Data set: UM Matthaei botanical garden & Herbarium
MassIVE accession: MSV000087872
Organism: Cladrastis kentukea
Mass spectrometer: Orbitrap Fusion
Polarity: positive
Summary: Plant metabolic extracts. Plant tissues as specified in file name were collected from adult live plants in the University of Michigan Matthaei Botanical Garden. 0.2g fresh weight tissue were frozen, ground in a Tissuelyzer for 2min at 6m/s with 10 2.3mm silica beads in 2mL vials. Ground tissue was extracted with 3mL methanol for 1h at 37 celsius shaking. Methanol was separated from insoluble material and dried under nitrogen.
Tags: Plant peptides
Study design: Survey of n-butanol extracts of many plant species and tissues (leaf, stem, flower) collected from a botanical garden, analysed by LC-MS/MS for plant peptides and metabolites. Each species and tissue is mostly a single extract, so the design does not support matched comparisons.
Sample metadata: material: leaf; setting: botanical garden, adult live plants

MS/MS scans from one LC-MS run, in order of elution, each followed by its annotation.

{"spectrumId": "F1", "precursorMz": 615.3881, "retentionTimeS": 377, "charge": "1+", "mz": [95.0859, 109.1014, 119.0855, 141.0181, 149.1322, 159.1170, 161.1324, 175.1478, 187.1478, 189.1635, 199.1478, 201.1635, 203.1790, 213.1637, 215.1792, 219.1740, 233.1895, 403.3351, 421.3459, 439.3564, 597.3785, 615.3893], "intensity": [19, 16, 13, 30, 14, 15, 19, 19, 19, 33, 15, 77, 27, 18, 54, 16, 36, 15, 100, 16, 17, 33], "ann": ["C7H11+", "C8H13+", "C9H11+", "C6H5O4+", "C11H17+", "C12H15+", "C12H17+", "C13H19+", "C14H19+", "C14H21+", "C15H19+", "C15H21+", "C15H23+", "C16H21+", "C16H23+", "C15H23O+", "C16H25O+", "", "C30H45O+", "C30H47O2+", "C36H53O7+ (H2O lost)", "precursor"]}
Result: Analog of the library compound (CC(=O)OCC1(C)C(OC(C)=O)CCC2(C)CC3CCC4=C(CC(=O)C5C4(C)CCC(OC(C)=O)C5(C)C)CC3(C)CC21); mass difference +15.9949, +O. Formula C36H54O8, [M+H]+. Probably an extra oxygen (hydroxylated or oxidized form); the site is not known. The formula is firmer than the structure.

{"spectrumId": "F2", "precursorMz": 633.3985, "retentionTimeS": 377, "charge": "1+", "mz": [95.0859, 109.1013, 141.0181, 149.1322, 159.1165, 161.1322, 175.1479, 177.1635, 187.1480, 189.1636, 201.1634, 203.1790, 205.1585, 207.1740, 215.1792, 219.1743, 221.1895, 233.1897, 381.3138, 421.3457, 439.3564, 615.3887], "intensity": [21, 18, 52, 18, 24, 33, 20, 20, 21, 33, 59, 42, 27, 18, 51, 62, 24, 100, 24, 93, 68, 30], "ann": ["C7H11+", "C8H13+", "C6H5O4+", "C11H17+", "C12H15+", "C12H17+", "C13H19+", "C13H21+", "C14H19+", "C14H21+", "C15H21+", "C15H23+", "C14H21O+", "C14H23O+", "C16H23+", "C15H23O+", "C15H25O+", "C16H25O+", "C27H41O+", "C30H45O+", "C30H47O2+", "C36H55O8+ (H2O lost)"]}
Result: Composition C36H57O9+; not identified further.

{"spectrumId": "F3", "precursorMz": 597.3775, "retentionTimeS": 378, "charge": "1+", "mz": [95.0859, 107.0859, 109.1013, 119.0854, 141.0186, 149.1325, 159.1168, 173.1320, 175.1474, 187.1479, 189.1635, 199.1478, 201.1634, 203.1792, 213.1634, 215.1786, 267.2102, 365.1958, 403.3353, 421.3460, 579.3663, 597.3782], "intensity": [29, 21, 22, 16, 17, 18, 15, 19, 22, 30, 49, 15, 51, 23, 19, 35, 22, 15, 41, 60, 32, 100], "ann": ["C7H11+", "C8H11+", "C8H13+", "C9H11+", "C6H5O4+", "C11H17+", "C12H15+", "C13H17+", "C13H19+", "C14H19+", "C14H21+", "C15H19+", "C15H21+", "C15H23+", "C16H21+", "C16H23+", "", "", "C30H43+", "C30H45O+", "C36H51O6+ (H2O lost)", "precursor"]}
Result: Level 3: related to the [M+H]+ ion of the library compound, CC(=O)OCC1(C)C(OC(C)=O)CCC2(C)CC3CCC4=C(CC(=O)C5C4(C)CCC(OC(C)=O)C5(C)C)CC3(C)CC21, with -H2 (-2.0157 Da). Formula C36H52O7, [M+H]+. Likely change: two fewer hydrogens (one more ring or double bond). The scaffold is a hypothesis. Possibly an in-source product of F1.

{"spectrumId": "F4", "precursorMz": 615.3881, "retentionTimeS": 379, "charge": "1+", "mz": [95.0858, 109.1012, 121.1015, 141.0178, 175.1476, 187.1481, 189.1639, 191.1792, 199.1482, 201.1635, 203.1789, 213.1637, 215.1792, 217.1583, 217.1938, 219.1746, 233.1901, 403.3345, 421.3459, 571.3612, 597.3819, 615.3879], "intensity": [23, 18, 16, 26, 23, 27, 43, 17, 36, 69, 25, 23, 42, 23, 16, 21, 24, 25, 100, 20, 20, 41], "ann": ["C7H11+", "C8H13+", "", "C6H5O4+", "C13H19+", "C14H19+", "C14H21+", "C14H23+", "C15H19+", "C15H21+", "C15H23+", "C16H21+", "C16H23+", "C15H21O+", "", "C15H23O+", "C16H25O+", "", "C30H45O+", "", "", "precursor"]}
Result: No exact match. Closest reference: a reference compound, CC(=O)OCC1(C)C(OC(C)=O)CCC2(C)CC3CCC4=C(CC(=O)C5C4(C)CCC(OC(C)=O)C5(C)C)CC3(C)CC21 ([M+H]+ 599.3942), shifted by +15.9949 (+O). That gives C36H54O8 ([M+H]+). The link is tentative. May be an in-source fragment of F2.

{"spectrumId": "F5", "precursorMz": 633.3987, "retentionTimeS": 380, "charge": "1+", "mz": [95.0858, 109.1012, 141.0179, 149.1324, 161.1319, 163.1480, 173.1321, 175.1478, 187.1478, 189.1636, 191.1789, 201.1634, 203.1794, 205.1581, 207.1738, 215.1794, 219.1737, 221.1902, 233.1895, 421.3456, 439.3557, 615.3862], "intensity": [23, 26, 62, 23, 34, 21, 21, 21, 27, 46, 22, 57, 47, 24, 24, 48, 61, 22, 78, 100, 65, 24], "ann": ["C7H11+", "C8H13+", "C6H5O4+", "C11H17+", "C12H17+", "C12H19+", "C13H17+", "C13H19+", "C14H19+", "C14H21+", "C14H23+", "C15H21+", "C15H23+", "C14H21O+", "C14H23O+", "C16H23+", "C15H23O+", "C15H25O+", "C16H25O+", "C30H45O+", "C30H47O2+", "C36H55O8+ (H2O lost)"]}
Result: Composition C36H57O9+; not identified further.

{"spectrumId": "F6", "precursorMz": 615.3881, "retentionTimeS": 380, "charge": "1+", "mz": [95.0860, 109.1012, 121.1011, 141.0180, 147.1167, 161.1321, 175.1477, 187.1478, 189.1629, 191.1787, 199.1480, 201.1637, 203.1793, 213.1631, 215.1790, 217.1947, 233.1893, 403.3345, 421.3464, 439.3542, 597.3749, 615.3946], "intensity": [31, 17, 19, 33, 18, 20, 26, 25, 34, 22, 24, 73, 29, 18, 56, 20, 25, 22, 100, 18, 24, 38], "ann": ["C7H11+", "C8H13+", "", "C6H5O4+", "C11H15+", "C12H17+", "C13H19+", "C14H19+", "C14H21+", "C14H23+", "C15H19+", "C15H21+", "C15H23+", "C16H21+", "C16H23+", "C16H25+", "C16H25O+", "C30H43+", "C30H45O+", "", "", "precursor"]}
Result: Composition C36H55O8+; not identified further.

{"spectrumId": "F7", "precursorMz": 455.3512, "retentionTimeS": 381, "charge": "1+", "mz": [95.0859, 97.1015, 109.1014, 121.1012, 135.1167, 149.1323, 157.1010, 175.1481, 187.1478, 189.1637, 191.1792, 201.1633, 203.1790, 205.1584, 213.1634, 239.1790, 241.1947, 253.1946, 407.3301, 419.3300, 437.3406, 455.3511], "intensity": [6, 4, 6, 3, 4, 7, 3, 3, 7, 4, 8, 5, 4, 3, 3, 4, 5, 9, 14, 47, 68, 100], "ann": ["C7H11+", "", "C8H13+", "", "C10H15+", "C11H17+", "C12H13+", "C13H19+", "C14H19+", "C14H21+", "", "C15H21+", "C15H23+", "", "C16H21+", "C18H23+", "C18H25+", "C19H25+", "", "C30H43O+ (2 H2O lost)", "C30H45O2+ (H2O lost)", "precursor"]}
Result: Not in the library, but it fragments like 9-acetyl-17-hydroxy-10,14-dimethyl-20-oxahexacyclo[11.9.0.0<2,10>.0<4,9>.0<14, 19>.0<19,21>]docosane (CC(=O)C12CCCCC1CC1C3CC4OC45CC(O)CCC5(C)C3CCC12C) offset by +68.0626 = +C5H8. Formula C30H46O3, [M+H]+. The scaffold is a hypothesis.

{"spectrumId": "F8", "precursorMz": 455.3510, "retentionTimeS": 382, "charge": "1+", "mz": [95.0858, 97.1015, 109.1013, 135.1168, 149.1323, 157.1010, 187.1479, 201.1634, 205.1583, 213.1634, 227.1789, 239.1789, 241.1946, 253.1946, 267.2104, 271.2053, 283.2051, 285.2205, 407.3302, 419.3302, 437.3406, 455.3511], "intensity": [6, 5, 6, 5, 5, 5, 10, 4, 4, 5, 4, 5, 6, 14, 5, 4, 4, 4, 24, 11, 20, 100], "ann": ["C7H11+", "C7H13+", "C8H13+", "C10H15+", "C11H17+", "C12H13+", "C14H19+", "C15H21+", "C14H21O+", "C16H21+", "C17H23+", "C18H23+", "C18H25+", "C19H25+", "C20H27+", "C19H27O+", "C20H27O+", "C20H29O+", "C29H43O+ (CH4O2 lost)", "C30H43O+ (2 H2O lost)", "C30H45O2+ (H2O lost)", "precursor"]}
Result: Composition C30H47O3+; not identified further.

{"spectrumId": "F9", "precursorMz": 455.3510, "retentionTimeS": 383, "charge": "1+", "mz": [95.0858, 97.1013, 107.0857, 109.1015, 123.1165, 135.1164, 149.1324, 157.1007, 175.1479, 187.1479, 189.1635, 227.1790, 239.1788, 241.1951, 253.1949, 267.2118, 271.2061, 283.2052, 407.3301, 419.3300, 437.3409, 455.3513], "intensity": [6, 6, 4, 7, 4, 5, 5, 4, 4, 9, 4, 4, 5, 5, 14, 4, 4, 5, 25, 10, 17, 100], "ann": ["C7H11+", "C7H13+", "C8H11+", "C8H13+", "C9H15+", "C10H15+", "C11H17+", "C12H13+", "C13H19+", "C14H19+", "C14H21+", "C17H23+", "C18H23+", "C18H25+", "C19H25+", "", "C19H27O+", "C20H27O+", "C29H43O+ (CH4O2 lost)", "C30H43O+ (2 H2O lost)", "C30H45O2+ (H2O lost)", "precursor"]}
Result: Composition C30H47O3+; not identified further.

{"spectrumId": "F10", "precursorMz": 613.3727, "retentionTimeS": 384, "charge": "1+", "mz": [85.0288, 107.0858, 121.1013, 141.0178, 149.1323, 173.1324, 175.1475, 187.1478, 189.1629, 199.1476, 201.1634, 213.1634, 215.1794, 227.1792, 241.1947, 267.2104, 273.1841, 361.2909, 419.3310, 433.3088, 451.3200, 613.3753], "intensity": [22, 27, 22, 18, 23, 40, 24, 100, 19, 17, 77, 67, 43, 27, 30, 26, 19, 18, 37, 38, 40, 64], "ann": ["C4H5O2+", "C8H11+", "", "C6H5O4+", "C11H17+", "C13H17+", "C13H19+", "C14H19+", "C14H21+", "C15H19+", "C15H21+", "C16H21+", "C16H23+", "C17H23+", "C18H25+", "C20H27+", "C18H25O2+", "", "C30H43O+", "C30H41O2+", "C30H43O3+", "precursor"]}
Result: Composition C36H53O8+; not identified further.

{"spectrumId": "F11", "precursorMz": 631.3834, "retentionTimeS": 384, "charge": "1+", "mz": [133.1011, 141.0182, 145.1014, 147.1167, 173.1323, 175.1476, 187.1480, 189.1629, 201.1641, 203.1792, 205.1584, 215.1795, 217.1587, 219.1384, 219.1744, 233.1900, 285.2208, 379.2989, 419.3295, 437.3405, 613.3689, 631.3835], "intensity": [8, 12, 11, 26, 8, 10, 27, 13, 13, 8, 39, 17, 8, 10, 13, 18, 15, 8, 28, 37, 13, 100], "ann": ["C10H13+", "C6H5O4+", "C11H13+", "C11H15+", "C13H17+", "C13H19+", "C14H19+", "C14H21+", "C15H21+", "C15H23+", "C14H21O+", "C16H23+", "C15H21O+", "C14H19O2+", "C15H23O+", "C16H25O+", "C20H29O+", "C27H39O+", "C30H43O+", "C30H45O2+", "", "precursor"]}
Result: Composition C36H55O9+; not identified further.

{"spectrumId": "F12", "precursorMz": 613.3727, "retentionTimeS": 385, "charge": "1+", "mz": [95.0858, 107.0858, 121.1013, 141.0181, 147.1166, 149.1322, 161.1323, 173.1322, 175.1479, 187.1479, 201.1635, 205.1585, 213.1634, 215.1792, 227.1791, 241.1945, 267.2103, 361.2884, 401.3200, 419.3300, 437.3405, 613.3735], "intensity": [21, 23, 20, 31, 22, 23, 18, 32, 25, 100, 57, 17, 49, 31, 34, 37, 41, 56, 18, 82, 20, 66], "ann": ["C7H11+", "C8H11+", "", "C6H5O4+", "C11H15+", "C11H17+", "C12H17+", "C13H17+", "C13H19+", "C14H19+", "C15H21+", "C14H21O+", "C16H21+", "C16H23+", "C17H23+", "C18H25+", "C20H27+", "C27H37+", "C30H41+", "C30H43O+", "C30H45O2+", "precursor"]}
Result: Composition C36H53O8+; not identified further.

{"spectrumId": "F13", "precursorMz": 631.3828, "retentionTimeS": 386, "charge": "1+", "mz": [95.0859, 141.0180, 145.1012, 147.1167, 159.1168, 175.1479, 187.1480, 189.1634, 201.1635, 205.1584, 215.1791, 219.1743, 233.1899, 245.1900, 259.2052, 285.2209, 379.2993, 407.3311, 419.3301, 437.3406, 613.3707, 631.3832], "intensity": [6, 9, 11, 27, 6, 6, 28, 9, 9, 55, 7, 6, 11, 6, 6, 16, 10, 9, 18, 32, 12, 100], "ann": ["C7H11+", "C6H5O4+", "C11H13+", "C11H15+", "C12H15+", "C13H19+", "C14H19+", "C14H21+", "C15H21+", "C14H21O+", "C16H23+", "C15H23O+", "C16H25O+", "C17H25O+", "C18H27O+", "C20H29O+", "C27H39O+", "C29H43O+", "C30H43O+", "C30H45O2+", "C36H53O8+ (H2O lost)", "precursor"]}
Result: Composition C36H55O9+; not identified further.

{"spectrumId": "F14", "precursorMz": 455.3511, "retentionTimeS": 386, "charge": "1+", "mz": [95.0859, 97.1014, 109.1013, 119.0856, 135.1169, 147.1167, 149.1324, 175.1480, 187.1480, 189.1635, 191.1792, 201.1634, 203.1788, 205.1585, 219.1740, 233.1896, 241.1939, 253.1946, 407.3299, 419.3300, 437.3404, 455.3510], "intensity": [7, 5, 6, 5, 5, 5, 5, 4, 7, 7, 15, 8, 8, 6, 7, 4, 5, 11, 16, 8, 21, 100], "ann": ["C7H11+", "C7H13+", "C8H13+", "C9H11+", "C10H15+", "C11H15+", "C11H17+", "C13H19+", "C14H19+", "C14H21+", "C14H23+", "C15H21+", "C15H23+", "C14H21O+", "C15H23O+", "C16H25O+", "C18H25+", "C19H25+", "C29H43O+ (CH4O2 lost)", "C30H43O+ (2 H2O lost)", "C30H45O2+ (H2O lost)", "precursor"]}
Result: Composition C30H47O3+; not identified further.

{"spectrumId": "F15", "precursorMz": 613.3724, "retentionTimeS": 386, "charge": "1+", "mz": [95.0857, 107.0857, 121.1012, 141.0181, 147.1166, 149.1324, 161.1324, 173.1323, 175.1479, 187.1479, 201.1634, 213.1633, 215.1792, 227.1792, 241.1947, 253.1949, 267.2101, 361.2884, 401.3201, 419.3301, 437.3402, 613.3727], "intensity": [18, 20, 19, 26, 25, 27, 18, 30, 20, 100, 54, 41, 21, 35, 38, 17, 45, 65, 22, 84, 20, 67], "ann": ["C7H11+", "C8H11+", "", "C6H5O4+", "C11H15+", "C11H17+", "C12H17+", "C13H17+", "C13H19+", "C14H19+", "C15H21+", "C16H21+", "C16H23+", "C17H23+", "C18H25+", "C19H25+", "C20H27+", "C27H37+", "C30H41+", "C30H43O+", "C30H45O2+", "precursor"]}
Result: Composition C36H53O8+; not identified further.

{"spectrumId": "F16", "precursorMz": 631.3831, "retentionTimeS": 387, "charge": "1+", "mz": [119.0856, 133.1010, 141.0184, 145.1010, 147.1164, 161.1326, 173.1322, 177.1638, 187.1479, 189.1636, 201.1637, 205.1585, 217.1596, 233.1905, 267.2106, 285.2212, 379.2996, 407.3321, 419.3312, 437.3407, 613.3738, 631.3816], "intensity": [7, 8, 6, 12, 27, 7, 7, 7, 25, 7, 6, 52, 7, 10, 7, 15, 8, 8, 22, 35, 11, 100], "ann": ["C9H11+", "C10H13+", "C6H5O4+", "C11H13+", "C11H15+", "C12H17+", "C13H17+", "C13H21+", "C14H19+", "C14H21+", "C15H21+", "C14H21O+", "", "C16H25O+", "C20H27+", "C20H29O+", "C27H39O+", "C29H43O+", "C30H43O+", "C30H45O2+", "C36H53O8+ (H2O lost)", "precursor"]}
Result: Composition C36H55O9+; not identified further.

{"spectrumId": "F17", "precursorMz": 599.3935, "retentionTimeS": 387, "charge": "1+", "mz": [95.0858, 107.0856, 109.1015, 121.1013, 135.1170, 147.1166, 161.1322, 163.1477, 175.1481, 177.1634, 187.1477, 189.1635, 191.1790, 201.1634, 203.1793, 213.1627, 215.1792, 217.1945, 241.1949, 269.2255, 405.3513, 599.3947], "intensity": [36, 20, 26, 24, 18, 17, 23, 18, 27, 23, 34, 62, 37, 100, 60, 17, 88, 47, 18, 29, 66, 72], "ann": ["C7H11+", "C8H11+", "C8H13+", "", "C10H15+", "C11H15+", "C12H17+", "C12H19+", "C13H19+", "C13H21+", "C14H19+", "C14H21+", "C14H23+", "C15H21+", "C15H23+", "C16H21+", "C16H23+", "C16H25+", "C18H25+", "C20H29+", "C30H45+", "precursor"]}
Result: Composition C36H55O7+; not identified further.

{"spectrumId": "F18", "precursorMz": 761.4485, "retentionTimeS": 388, "charge": "1+", "mz": [85.0289, 95.0858, 97.0286, 107.0855, 109.1017, 121.1013, 127.0391, 135.1167, 141.0183, 145.0495, 161.1325, 175.1483, 187.1485, 189.1632, 191.1794, 201.1635, 203.1797, 213.1636, 215.1791, 217.1950, 405.3514, 743.3981], "intensity": [24, 13, 10, 8, 9, 10, 13, 8, 33, 16, 8, 8, 9, 11, 16, 100, 18, 8, 36, 30, 36, 8], "ann": ["C4H5O2+", "C7H11+", "C5H5O2+", "C8H11+", "C8H13+", "", "C6H7O3+", "C10H15+", "C6H5O4+", "C6H9O4+", "C12H17+", "C13H19+", "C14H19+", "C14H21+", "C14H23+", "C15H21+", "C15H23+", "C16H21+", "C16H23+", "C16H25+", "C30H45+", ""]}
Result: Ion formula probably C42H65O12+.

{"spectrumId": "F19", "precursorMz": 633.3988, "retentionTimeS": 388, "charge": "1+", "mz": [141.0180, 149.1323, 159.1165, 161.1322, 163.1478, 175.1479, 177.1634, 187.1479, 189.1635, 201.1633, 203.1792, 215.1792, 229.1947, 233.1896, 255.2103, 363.3039, 381.3141, 403.3351, 409.3463, 421.3456, 439.3566, 633.3997], "intensity": [65, 15, 16, 20, 18, 23, 21, 29, 24, 34, 36, 61, 17, 45, 19, 50, 29, 31, 19, 100, 42, 17], "ann": ["C6H5O4+", "C11H17+", "C12H15+", "C12H17+", "C12H19+", "C13H19+", "C13H21+", "C14H19+", "C14H21+", "C15H21+", "C15H23+", "C16H23+", "C17H25+", "C16H25O+", "C19H27+", "C27H39+", "C27H41O+", "C30H43+", "C29H45O+", "C30H45O+", "C30H47O2+", "precursor"]}
Result: Composition C36H57O9+; not identified further.

{"spectrumId": "F20", "precursorMz": 615.3882, "retentionTimeS": 388, "charge": "1+", "mz": [95.0860, 109.1013, 121.1014, 141.0181, 147.1167, 149.1325, 161.1322, 163.1481, 175.1480, 177.1636, 187.1479, 189.1635, 201.1634, 203.1791, 213.1633, 215.1791, 233.1895, 363.3029, 403.3351, 421.3457, 597.3782, 615.3906], "intensity": [23, 28, 18, 41, 18, 19, 21, 21, 25, 25, 29, 32, 40, 31, 22, 65, 31, 41, 46, 100, 39, 31], "ann": ["C7H11+", "C8H13+", "", "C6H5O4+", "C11H15+", "C11H17+", "C12H17+", "C12H19+", "C13H19+", "C13H21+", "C14H19+", "C14H21+", "C15H21+", "C15H23+", "C16H21+", "C16H23+", "C16H25O+", "", "", "C30H45O+", "C36H53O7+ (H2O lost)", "precursor"]}
Result: Level 3: related to the [M+H]+ ion of a known compound, CC(=O)OCC1(C)C(OC(C)=O)CCC2(C)CC3CCC4=C(CC(=O)C5C4(C)CCC(OC(C)=O)C5(C)C)CC3(C)CC21, with +O (+15.9949 Da). Likely C36H54O8, observed as [M+H]+. The scaffold is a hypothesis.

{"spectrumId": "F21", "precursorMz": 597.3774, "retentionTimeS": 388, "charge": "1+", "mz": [95.0859, 109.1014, 121.1012, 141.0181, 149.1321, 163.1480, 173.1321, 187.1476, 189.1642, 201.1634, 213.1635, 215.1787, 227.1791, 241.1945, 253.1949, 267.2100, 293.2255, 363.3030, 403.3349, 421.3453, 579.3712, 597.3785], "intensity": [26, 27, 15, 26, 16, 18, 14, 26, 20, 49, 33, 40, 21, 16, 18, 20, 25, 14, 100, 43, 36, 100], "ann": ["C7H11+", "C8H13+", "", "C6H5O4+", "C11H17+", "C12H19+", "C13H17+", "C14H19+", "C14H21+", "C15H21+", "C16H21+", "C16H23+", "C17H23+", "C18H25+", "C19H25+", "C20H27+", "C22H29+", "C27H39+", "C30H43+", "C30H45O+", "", "precursor"]}
Result: Composition C36H53O7+; not identified further.

{"spectrumId": "F22", "precursorMz": 523.3410, "retentionTimeS": 388, "charge": "1+", "mz": [95.0858, 107.0856, 109.1013, 121.1012, 133.1009, 145.1010, 149.1322, 159.1165, 173.1322, 175.1478, 185.1321, 187.1478, 201.1633, 213.1632, 227.1789, 239.1787, 241.1945, 253.1946, 267.2102, 401.3198, 419.3299, 523.3409], "intensity": [15, 22, 14, 17, 15, 14, 22, 15, 28, 19, 15, 88, 33, 47, 32, 15, 46, 20, 28, 24, 21, 100], "ann": ["C7H11+", "C8H11+", "C8H13+", "", "C10H13+", "C11H13+", "C11H17+", "C12H15+", "C13H17+", "C13H19+", "C14H17+", "C14H19+", "C15H21+", "C16H21+", "C17H23+", "C18H23+", "C18H25+", "C19H25+", "C20H27+", "C30H41+", "C30H43O+", "precursor"]}
Result: Ion formula probably C33H47O5+.

{"spectrumId": "F23", "precursorMz": 541.3513, "retentionTimeS": 389, "charge": "1+", "mz": [95.0859, 133.1009, 145.1011, 159.1168, 175.1481, 177.1272, 187.1479, 189.1638, 201.1635, 205.1584, 213.1635, 233.1891, 253.1945, 259.2053, 285.2207, 291.1588, 299.2366, 419.3301, 497.3626, 511.3409, 523.3408, 541.3516], "intensity": [4, 3, 5, 3, 3, 4, 18, 3, 4, 4, 4, 3, 4, 5, 9, 7, 3, 6, 5, 5, 11, 100], "ann": ["C7H11+", "C10H13+", "C11H13+", "C12H15+", "C13H19+", "C12H17O+", "C14H19+", "C14H21+", "C15H21+", "C14H21O+", "C16H21+", "C16H25O+", "C19H25+", "C18H27O+", "C20H29O+", "C17H23O4+", "C21H31O+", "C30H43O+", "C32H49O4+ (CO2 lost)", "C32H47O5+ (CH2O lost)", "C33H47O5+ (H2O lost)", "precursor"]}
Result: Composition C33H49O6+; not identified further.

{"spectrumId": "F24", "precursorMz": 455.3509, "retentionTimeS": 389, "charge": "1+", "mz": [95.0858, 107.0858, 109.1011, 121.1012, 123.1166, 149.1321, 161.1324, 175.1476, 187.1479, 189.1633, 191.1790, 201.1640, 203.1794, 205.1587, 217.1591, 219.1744, 247.1691, 285.2199, 407.3295, 419.3302, 437.3407, 455.3515], "intensity": [8, 3, 3, 4, 5, 7, 4, 6, 7, 6, 16, 7, 9, 6, 5, 5, 4, 3, 6, 68, 100, 98], "ann": ["C7H11+", "C8H11+", "C8H13+", "", "", "C11H17+", "C12H17+", "C13H19+", "C14H19+", "C14H21+", "", "C15H21+", "C15H23+", "", "C15H21O+", "C15H23O+", "", "C20H29O+", "", "C30H43O+ (2 H2O lost)", "C30H45O2+ (H2O lost)", "precursor"]}
Result: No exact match. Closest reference: 9-acetyl-17-hydroxy-10,14-dimethyl-20-oxahexacyclo[11.9.0.0<2,10>.0<4,9>.0<14, 19>.0<19,21>]docosane, CC(=O)C12CCCCC1CC1C3CC4OC45CC(O)CCC5(C)C3CCC12C ([M+H]+ 387.2894), shifted by +68.0626 (+C5H8). That gives C30H46O3 ([M+H]+). The formula is firmer than the structure.

{"spectrumId": "F25", "precursorMz": 523.3408, "retentionTimeS": 389, "charge": "1+", "mz": [95.0859, 107.0857, 121.1012, 133.1012, 149.1322, 161.1324, 171.1166, 173.1321, 175.1479, 187.1478, 201.1634, 213.1634, 215.1791, 227.1791, 239.1792, 241.1945, 253.1946, 267.2102, 281.2256, 401.3197, 419.3301, 523.3411], "intensity": [15, 23, 17, 16, 24, 16, 16, 30, 20, 86, 28, 45, 14, 28, 15, 49, 20, 27, 14, 26, 22, 100], "ann": ["C7H11+", "C8H11+", "", "C10H13+", "C11H17+", "C12H17+", "C13H15+", "C13H17+", "C13H19+", "C14H19+", "C15H21+", "C16H21+", "C16H23+", "C17H23+", "C18H23+", "C18H25+", "C19H25+", "C20H27+", "C21H29+", "C30H41+", "C30H43O+", "precursor"]}
Result: Ion formula probably C33H47O5+.
